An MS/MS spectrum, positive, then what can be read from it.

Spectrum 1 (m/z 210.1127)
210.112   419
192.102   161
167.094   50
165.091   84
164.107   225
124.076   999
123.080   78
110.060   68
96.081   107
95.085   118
C11H16NO3+; most likely C11H15NO3 as [M+H]+. No structure assigned. Observed at 263 s.
Annotated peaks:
- m/z 95.085 C7H11+ loss of C4H5NO3
- m/z 96.081 C6H10N+ loss of C5H6O3
- m/z 110.060 C6H8NO+ loss of C5H8O2
- m/z 123.080 C8H11O+ loss of C3H5NO2
- m/z 124.076 C7H10NO+ loss of C4H6O2
- m/z 164.107 C10H14NO+ loss of CH2O2
- m/z 165.091 C10H13O2+ loss of CH3NO
- m/z 192.102 C11H14NO2+ loss of H2O
- m/z 210.112 C11H16NO3+ precursor

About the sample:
Organism or sample type: Mus musculus
Instrument: Q Exactive
Study: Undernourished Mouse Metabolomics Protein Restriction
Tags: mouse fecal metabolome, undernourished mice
